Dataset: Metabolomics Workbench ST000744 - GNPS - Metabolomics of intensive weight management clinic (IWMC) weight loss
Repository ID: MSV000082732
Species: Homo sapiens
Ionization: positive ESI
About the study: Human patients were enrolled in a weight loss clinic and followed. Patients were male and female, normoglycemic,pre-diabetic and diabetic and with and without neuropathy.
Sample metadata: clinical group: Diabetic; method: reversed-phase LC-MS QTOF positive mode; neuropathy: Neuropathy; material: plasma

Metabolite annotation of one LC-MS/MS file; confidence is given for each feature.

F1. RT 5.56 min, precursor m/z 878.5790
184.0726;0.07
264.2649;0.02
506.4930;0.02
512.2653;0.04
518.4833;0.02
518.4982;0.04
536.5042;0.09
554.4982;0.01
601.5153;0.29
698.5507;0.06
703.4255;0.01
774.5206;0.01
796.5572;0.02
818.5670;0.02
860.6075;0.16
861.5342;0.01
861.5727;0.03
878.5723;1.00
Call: Composition C45H85NO13P+; not identified further. Class: Glycerophospholipids. Confidence 0.92.
Peaks: 878.5723 C45H85NO13P+ precursor; 698.5507 C40H77NO6P+ (loss of C5H8O7); 601.5153 C39H69O4+; 536.5042 C34H66NO3+; 506.4930 C33H64NO2+; 184.0726 C5H15NO4P+

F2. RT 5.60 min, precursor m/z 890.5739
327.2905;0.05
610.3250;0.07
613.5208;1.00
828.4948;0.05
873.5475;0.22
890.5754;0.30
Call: Composition C46H85NO13P+; not identified further. Confidence 0.99.
Peaks: 890.5754 C46H85NO13P+ precursor; 873.5475 C46H82O13P+ (loss of NH3); 327.2905 C20H39O3+

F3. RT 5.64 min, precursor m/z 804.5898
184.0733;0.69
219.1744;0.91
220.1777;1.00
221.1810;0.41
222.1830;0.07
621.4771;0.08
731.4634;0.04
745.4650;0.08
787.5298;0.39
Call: Formula only (level 4): ion C47H83NO7P+; adduct uncertain.
Peaks: 219.1744 C15H23O+; 184.0733 C5H15NO4P+

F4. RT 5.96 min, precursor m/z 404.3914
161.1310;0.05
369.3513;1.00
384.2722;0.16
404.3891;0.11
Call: Composition C27H50NO+; not identified further. Confidence 0.98.
Peaks: 404.3891 C27H50NO+ precursor; 369.3513 C27H45+ (loss of H2O + NH3)

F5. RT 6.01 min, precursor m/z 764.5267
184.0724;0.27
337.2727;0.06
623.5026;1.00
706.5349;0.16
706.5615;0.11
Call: Composition C43H75NO8P+; not identified further. Confidence 0.99.
Peaks: 623.5026 C41H67O4+ (loss of C2H8NO4P); 337.2727 C21H37O3+; 184.0724 C5H15NO4P+

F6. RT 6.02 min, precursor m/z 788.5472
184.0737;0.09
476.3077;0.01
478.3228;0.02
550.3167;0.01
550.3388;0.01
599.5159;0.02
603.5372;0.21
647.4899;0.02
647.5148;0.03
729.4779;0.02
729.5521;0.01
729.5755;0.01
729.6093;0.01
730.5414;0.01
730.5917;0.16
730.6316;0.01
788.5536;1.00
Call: PS 36:2, C42H78NO10P, [M+H]+; phosphatidylserine by its class-specific fragments. Only the total of carbons and double bonds is known.
Peaks: 647.5148 C40H72O4P+ (loss of C2H7NO6); 647.4899 C39H67O7+ (loss of C3H12NO3P); 603.5372 C39H71O4+ (loss of C3H8NO6P); 599.5159 C36H72O4P+ (loss of C6H7NO6)

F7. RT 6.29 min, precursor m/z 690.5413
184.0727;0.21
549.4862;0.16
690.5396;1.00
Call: Level 3: PC O-30:1 | C38H76NO7P | [M+H]+. Only the total of carbons and double bonds is known.
Peaks: 690.5396 C38H77NO7P+ precursor; 549.4862 C35H65O4+ (loss of C3H12NO3P); 184.0727 C5H15NO4P+

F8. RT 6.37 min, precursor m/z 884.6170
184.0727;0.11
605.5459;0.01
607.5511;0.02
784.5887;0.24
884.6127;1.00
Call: Unassigned.

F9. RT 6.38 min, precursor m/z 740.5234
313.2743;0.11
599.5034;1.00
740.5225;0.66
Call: Composition C41H75NO8P+; not identified further. Confidence 1.00.
Peaks: 740.5225 C41H75NO8P+ precursor; 599.5034 C39H67O4+ (loss of C2H8NO4P); 313.2743 C19H37O3+

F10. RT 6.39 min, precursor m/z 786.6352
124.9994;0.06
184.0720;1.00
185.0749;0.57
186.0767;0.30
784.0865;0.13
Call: Formula only (level 4): ion C45H89NO7P+; adduct uncertain.
Peaks: 184.0720 C5H15NO4P+; 124.9994 C2H6O4P+

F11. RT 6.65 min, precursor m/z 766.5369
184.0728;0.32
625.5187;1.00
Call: Composition C43H77NO8P+; not identified further. Confidence 1.00.
Peaks: 625.5187 C41H69O4+ (loss of C2H8NO4P); 184.0728 C5H15NO4P+

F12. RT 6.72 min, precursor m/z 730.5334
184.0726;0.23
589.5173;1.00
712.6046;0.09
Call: Composition C40H77NO8P+; not identified further. Confidence 0.98.
Peaks: 589.5173 C38H69O4+ (loss of C2H8NO4P); 184.0726 C5H15NO4P+
